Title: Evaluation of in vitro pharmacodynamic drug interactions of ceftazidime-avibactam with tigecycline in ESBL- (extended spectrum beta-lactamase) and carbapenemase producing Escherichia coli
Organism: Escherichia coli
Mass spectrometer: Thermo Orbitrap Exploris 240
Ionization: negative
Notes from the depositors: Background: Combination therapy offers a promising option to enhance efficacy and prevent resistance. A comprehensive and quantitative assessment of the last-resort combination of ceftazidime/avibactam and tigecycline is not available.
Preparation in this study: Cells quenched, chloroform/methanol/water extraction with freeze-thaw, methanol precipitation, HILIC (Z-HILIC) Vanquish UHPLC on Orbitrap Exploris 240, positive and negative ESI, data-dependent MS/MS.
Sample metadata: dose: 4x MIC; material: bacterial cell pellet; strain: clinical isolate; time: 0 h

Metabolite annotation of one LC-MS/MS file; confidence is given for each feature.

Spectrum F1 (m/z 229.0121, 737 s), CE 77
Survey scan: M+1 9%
58.0067 (19), 78.9592 (100, O3P-), 96.9698 (61, H2O4P-), 136.9167 (19)
Result: C5H10O8P-; most likely C5H11O8P as [M-H]-. No structure assigned.
Ranked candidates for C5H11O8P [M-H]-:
Ribulose 5-phosphate, O=C(CO)C(O)C(O)COP(=O)(O)O (36%)
Ribose 5-phosphate, O=P(O)(O)OCC1OC(O)C(O)C1O (14%)
Ribose-5-phosphate, O=CC(O)C(O)C(O)COP(=O)(O)O (8%)
something else (42%)

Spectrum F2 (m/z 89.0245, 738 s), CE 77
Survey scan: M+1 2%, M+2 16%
43.0189 (39, C2H3O-), 73.0028 (6), 87.0068 (7), 89.0245 (100, C3H5O3- precursor)
Result: The ion is C3H5O3-.

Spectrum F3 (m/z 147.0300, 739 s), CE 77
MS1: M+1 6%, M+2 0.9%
45.9935 (3), 57.0347 (30, C3H5O-), 61.9885 (68), 85.0297 (32, C4H5O2-), 101.0246 (19, C4H5O3-), 103.0403 (27, C4H7O3-), 129.0196 (100, C5H5O4-), 147.0302 (26, C5H7O5- precursor)
Result: C5H8O5, seen as [M-H]-. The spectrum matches 2-Hydroxyglutaric acid, OC(CCC(=O)O)C(=O)O (MSI level 2).

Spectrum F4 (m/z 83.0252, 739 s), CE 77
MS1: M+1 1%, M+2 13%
40.0066 (6), 41.0146 (29), 41.9985 (9, CNO-), 68.0018 (7, C2N2O-•), 83.0253 (100, C3H3N2O- precursor)
Result: C3H3N2O-; most likely C3H4N2O as [M-H]-. No structure assigned.
Ranked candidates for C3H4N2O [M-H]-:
N-cyanoacetamide, CC(=O)NC#N (43%)
something else (57%)

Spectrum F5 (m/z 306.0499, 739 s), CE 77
59.9910 (10), 78.9591 (100, O3P- metaphosphate), 96.9700 (31, H2O4P- dihydrogen phosphate), 128.0358 (19, C5H6NO3-), 143.0464 (15, C5H7N2O3-)
Result: C9H14N3O7P, seen as [M-H]-; assigned to 2'-deoxycytidine 5'-monophosphate, Nc1ccn(C2CC(O)C(COP(=O)(O)O)O2)c(=O)n1.
Ranked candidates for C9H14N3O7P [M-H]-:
2'-deoxycytidine 5'-monophosphate, Nc1ccn(C2CC(O)C(COP(=O)(O)O)O2)c(=O)n1 (90%)
something else (10%)

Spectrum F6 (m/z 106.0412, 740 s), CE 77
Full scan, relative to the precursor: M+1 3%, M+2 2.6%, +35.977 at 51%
41.0146 (47), 57.9853 (22), 59.9967 (24), 65.0149 (60, C3HN2-), 106.0412 (100, C5H4N3- precursor)
Result: C5H4N3-; most likely C5H5N3 as [M-H]-. No structure assigned.

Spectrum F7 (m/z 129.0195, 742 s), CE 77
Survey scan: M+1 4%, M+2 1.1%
57.0348 (5, C3H5O-), 85.0296 (100, C4H5O2-), 93.9108 (3), 101.0247 (37, C4H5O3-), 129.0197 (55, C5H5O4- precursor)
Result: C5H5O4-; most likely C5H6O4 as [M-H]-. No structure assigned.
Ranked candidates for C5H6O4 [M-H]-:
Citraconic acid, CC(=CC(=O)O)C(=O)O (42%)
2-methyl-3,4-dioxobutanoic acid, CC(C(=O)O)C(=O)C=O (7%)
O=C1CCC(C(=O)O)O1 (4%)
2,5-dioxopentanoic acid, O=CCCC(=O)C(=O)O (4%)
something else (43%)

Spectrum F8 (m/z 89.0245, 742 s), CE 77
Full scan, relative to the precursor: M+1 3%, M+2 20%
41.0033 (12, C2HO-), 43.0189 (60, C2H3O-), 70.8905 (9), 89.0245 (100, C3H5O3- precursor)
Result: The ion is C3H5O3-.

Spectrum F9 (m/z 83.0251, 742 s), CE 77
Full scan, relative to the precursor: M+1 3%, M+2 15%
40.0067 (7), 40.0195 (5, C2H2N-), 41.0146 (42), 41.9987 (6, CNO-), 57.9902 (5), 68.0017 (7, C2N2O-•), 83.0252 (100, C3H3N2O- precursor)
Result: C3H3N2O-; most likely C3H4N2O as [M-H]-. No structure assigned.
Ranked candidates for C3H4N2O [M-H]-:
N-cyanoacetamide, CC(=O)NC#N (31%)
something else (69%)

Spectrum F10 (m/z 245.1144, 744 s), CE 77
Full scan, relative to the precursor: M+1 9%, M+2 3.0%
74.8746 (13), 98.0249 (19, C4H4NO2-), 145.0982 (100, C6H13N2O2-), 155.1194 (26, C8H15N2O-), 183.1143 (68, C9H15N2O2-)
Result: C10H17N2O5-; most likely C10H18N2O5 as [M-H]-. No structure assigned.
Ranked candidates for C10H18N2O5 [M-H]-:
6-amino-2-(3-carboxypropanoylamino)hexanoic acid, NCCCCC(NC(=O)CCC(=O)O)C(=O)O (35%)
something else (65%)

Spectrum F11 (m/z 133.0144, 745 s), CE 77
45.9516 (8), 71.0140 (52, C3H3O2-), 72.9931 (12, C2HO3-), 115.0038 (100, C4H3O4-), 118.0126 (7), 133.0146 (26, C4H5O5- precursor)
Result: The ion is C4H5O5-.

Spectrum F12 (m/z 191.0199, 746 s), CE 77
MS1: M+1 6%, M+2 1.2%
57.0345 (7, C3H5O-), 59.0138 (5), 85.0294 (25, C4H5O2-), 87.0089 (38, C3H3O3-), 111.0088 (100, C5H3O3-), 129.0197 (7, C5H5O4-), 136.0558 (4), 167.1052 (5), 191.0199 (11, C6H7O7- precursor)
Result: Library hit: Citric acid; C6H8O7; [M-H]-; O=C(O)CC(O)(CC(=O)O)C(=O)O.

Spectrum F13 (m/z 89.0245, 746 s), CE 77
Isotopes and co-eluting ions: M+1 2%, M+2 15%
41.0033 (12, C2HO-), 42.9912 (7), 43.0190 (45, C2H3O-), 58.9931 (7), 89.0245 (100, C3H5O3- precursor)
Result: The ion is C3H5O3-.

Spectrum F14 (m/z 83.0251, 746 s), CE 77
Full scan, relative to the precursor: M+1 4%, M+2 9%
40.0067 (8), 41.0146 (41), 60.9738 (6), 68.0015 (8, C2N2O-•), 76.9746 (5), 83.0252 (100, C3H3N2O- precursor)
Result: C3H3N2O-; most likely C3H4N2O as [M-H]-. No structure assigned.
Ranked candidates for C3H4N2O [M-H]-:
N-cyanoacetamide, CC(=O)NC#N (43%)
something else (57%)

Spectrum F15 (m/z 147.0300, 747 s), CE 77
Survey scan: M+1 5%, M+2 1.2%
57.0347 (38, C3H5O-), 85.0296 (38, C4H5O2-), 101.0245 (27, C4H5O3-), 103.0402 (28, C4H7O3-), 129.0195 (100, C5H5O4-), 147.0301 (21, C5H7O5- precursor)
Result: Neutral formula C5H8O5 ([M-H]-); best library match 2-Hydroxyglutaric acid, SMILES O=C(O)CCC(O)C(=O)O. Ambiguous: 3-Hydroxyglutaric acid (O=C(O)CC(O)CC(=O)O) fits too.

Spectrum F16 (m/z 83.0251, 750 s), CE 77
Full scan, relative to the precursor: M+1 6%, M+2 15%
40.0068 (7), 41.0146 (39), 68.0020 (7, C2N2O-•), 83.0252 (100, C3H3N2O- precursor)
Result: C3H3N2O-; most likely C3H4N2O as [M-H]-. No structure assigned.
Ranked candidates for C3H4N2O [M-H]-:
N-cyanoacetamide, CC(=O)NC#N (43%)
something else (57%)

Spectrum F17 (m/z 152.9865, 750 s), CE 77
79.9577 (12), 80.9653 (100, HO3S-), 90.8743 (7), 108.9967 (11, C2H5O3S-), 152.9870 (32, C3H5O5S- precursor)
Result: C3H5O5S-; most likely C3H6O5S as [M-H]-. No structure assigned.
Ranked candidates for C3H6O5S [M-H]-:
3-sulfolactaldehyde, O=CC(O)CS(=O)(=O)O (8%)
2-oxopropyl hydrogen sulfate, CC(=O)COS(=O)(=O)O (6%)
3-Sulfopropanoic acid, O=C(O)CCS(=O)(=O)O (3%)
something else (83%)

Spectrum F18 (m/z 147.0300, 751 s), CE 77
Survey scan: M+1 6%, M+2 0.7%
57.0346 (39, C3H5O-), 85.0296 (40, C4H5O2-), 101.0247 (23, C4H5O3-), 103.0402 (29, C4H7O3-), 129.0195 (100, C5H5O4-), 147.0299 (21, C5H7O5- precursor)
Result: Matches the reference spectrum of 2-Hydroxyglutaric acid. Formula C5H8O5, ion [M-H]-, structure C(CC(O)C(=O)O)C(=O)O. The spectrum does not separate it from 3-Hydroxyglutaric acid (O=C(O)CC(O)CC(=O)O).

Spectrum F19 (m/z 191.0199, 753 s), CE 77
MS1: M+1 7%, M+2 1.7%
57.0347 (8, C3H5O-), 85.0297 (38, C4H5O2-), 87.0089 (65, C3H3O3-), 111.0090 (100, C5H3O3-), 129.0195 (10, C5H5O4-), 191.0196 (9, C6H7O7- precursor)
Result: C6H8O7, seen as [M-H]-. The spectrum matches Citric acid, OC(CC(=O)O)(CC(=O)O)C(=O)O (MSI level 2).

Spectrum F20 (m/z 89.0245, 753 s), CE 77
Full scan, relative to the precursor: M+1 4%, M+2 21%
41.0035 (14, C2HO-), 43.0190 (34, C2H3O-), 43.9258 (8), 68.9059 (8), 89.0245 (100, C3H5O3- precursor)
Result: The ion is C3H5O3-.

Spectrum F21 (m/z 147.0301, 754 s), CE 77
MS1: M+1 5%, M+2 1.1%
57.0346 (28, C3H5O-), 85.0296 (29, C4H5O2-), 101.0245 (19, C4H5O3-), 103.0401 (24, C4H7O3-), 129.0195 (100, C5H5O4-), 147.0301 (24, C5H7O5- precursor)
Result: C5H8O5, seen as [M-H]-. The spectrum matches 2-Hydroxyglutaric acid, O=C(O)CCC(O)C(=O)O (MSI level 2). The isomer 3-Hydroxyglutaric acid (O=C(O)CC(O)CC(=O)O) fits about as well.

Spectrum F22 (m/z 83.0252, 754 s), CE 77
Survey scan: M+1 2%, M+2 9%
41.0146 (41), 41.9985 (6, CNO-), 52.0310 (5), 68.0021 (5, C2N2O-•), 83.0252 (100, C3H3N2O- precursor)
Result: C3H3N2O-; most likely C3H4N2O as [M-H]-. No structure assigned.
Ranked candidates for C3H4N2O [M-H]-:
N-cyanoacetamide, CC(=O)NC#N (37%)
something else (63%)

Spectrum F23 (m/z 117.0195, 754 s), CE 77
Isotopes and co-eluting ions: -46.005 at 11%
73.0296 (100, C3H5O2-), 99.0092 (10, C4H3O3-), 99.9259 (49), 117.0194 (32, C4H5O4- precursor)
Result: The ion is C4H5O4-.

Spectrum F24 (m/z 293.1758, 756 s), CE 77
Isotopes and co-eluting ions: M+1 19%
78.9341 (12), 78.9592 (36), 96.9613 (15), 96.9701 (51), 97.9376 (11), 220.1477 (51, C14H20O2-•), 221.1548 (100, C14H21O2-), 236.1051 (58, C13H16O4-•)
Result: C17H25O4-; most likely C17H26O4 as [M-H]-. No structure assigned.
Ranked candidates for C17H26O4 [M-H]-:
CC(C)(C)C1=CC(O)(CCC(=O)O)C=C(C(C)(C)C)C1=O (28%)
ethyl 2,5-ditert-butyl-3,4-dihydroxybenzoate, CCOC(=O)c1cc(C(C)(C)C)c(O)c(O)c1C(C)(C)C (4%)
CCOC(=O)C1=CC(O)(C(C)(C)C)C(=O)C(C(C)(C)C)=C1 (3%)
something else (65%)

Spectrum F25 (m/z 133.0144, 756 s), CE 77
43.0190 (13, C2H3O-), 71.0140 (60, C3H3O2-), 72.9933 (11, C2HO3-), 115.0037 (100, C4H3O4-), 133.0149 (38, C4H5O5- precursor)
Result: The ion is C4H5O5-.

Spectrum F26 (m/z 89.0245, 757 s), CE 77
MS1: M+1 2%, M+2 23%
43.0191 (41, C2H3O-), 55.9946 (7), 79.9889 (7), 89.0245 (100, C3H5O3- precursor)
Result: The ion is C3H5O3-.

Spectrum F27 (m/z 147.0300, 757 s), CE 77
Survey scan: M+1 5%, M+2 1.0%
57.0346 (28, C3H5O-), 85.0296 (30, C4H5O2-), 101.0245 (21, C4H5O3-), 103.0402 (26, C4H7O3-), 129.0195 (100, C5H5O4-), 147.0301 (27, C5H7O5- precursor)
Result: [M-H]-, C5H8O5, O=C(O)CCC(O)C(=O)O, 2-Hydroxyglutaric acid [level 2] The spectrum does not separate it from 3-Hydroxyglutaric acid (O=C(O)CC(O)CC(=O)O).

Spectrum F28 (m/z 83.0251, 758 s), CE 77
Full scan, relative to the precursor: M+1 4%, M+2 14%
40.0066 (6), 40.0193 (7, C2H2N-), 41.0145 (43), 68.0022 (9, C2N2O-•), 83.0252 (100, C3H3N2O- precursor)
Result: C3H3N2O-; most likely C3H4N2O as [M-H]-. No structure assigned.
Ranked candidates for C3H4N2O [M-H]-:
N-cyanoacetamide, CC(=O)NC#N (43%)
something else (57%)

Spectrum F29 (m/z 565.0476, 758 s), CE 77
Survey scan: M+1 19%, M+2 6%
78.9591 (100, O3P-), 96.9697 (21, H2O4P-), 111.0205 (4, C4H3N2O2-), 150.9808 (3, C3H4O5P-), 158.9251 (10), 211.0018 (4, C5H8O7P-), 241.0120 (9, C6H10O8P-), 272.9580 (4), 280.0242 (3), 320.9790 (4, C6H11O11P2-), 323.0289 (30, C9H12N2O9P-), 384.9867 (4)
Result: Putatively Uridine diphosphate glucose (C15H24N2O17P2, [M-H]-): O=c1ccn(C2OC(COP(=O)(O)OP(=O)(O)OC3OC(CO)C(O)C(O)C3O)C(O)C2O)c(=O)[nH]1 Regioisomers cannot be ruled out by MS2.

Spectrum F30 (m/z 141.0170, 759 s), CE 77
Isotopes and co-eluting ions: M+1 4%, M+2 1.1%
59.0139 (100, C2H3O2-)
Result: The ion is C4H6NaO4-. Another ion of the same compound would help confirm this.

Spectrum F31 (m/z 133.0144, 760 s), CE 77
41.0032 (7, C2HO-), 43.0191 (9, C2H3O-), 71.0140 (57, C3H3O2-), 72.9931 (18, C2HO3-), 115.0039 (100, C4H3O4-), 133.0147 (52, C4H5O5- precursor)
Result: Putatively Malic acid (C4H6O5, [M-H]-): OC(=O)CC(O)C(=O)O

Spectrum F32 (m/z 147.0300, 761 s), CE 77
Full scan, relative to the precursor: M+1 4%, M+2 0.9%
57.0346 (47, C3H5O-), 85.0296 (41, C4H5O2-), 101.0246 (27, C4H5O3-), 103.0402 (32, C4H7O3-), 129.0196 (100, C5H5O4-), 147.0304 (21, C5H7O5- precursor)
Result: [M-H]- of 2-Hydroxyglutaric acid (C5H8O5); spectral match. O=C(O)CCC(O)C(=O)O Ambiguous: 3-Hydroxyglutaric acid (O=C(O)CC(O)CC(=O)O) fits too.

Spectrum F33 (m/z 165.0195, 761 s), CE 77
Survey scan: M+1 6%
65.0914 (24), 75.0805 (18), 96.9697 (23), 121.0294 (100, C7H5O2-), 129.0612 (17)
Result: C8H5O4-; most likely C8H6O4 as [M-H]-. No structure assigned.
Ranked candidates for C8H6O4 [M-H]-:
Terephthalic acid, O=C(O)c1ccc(C(=O)O)cc1 (36%)
something else (64%)
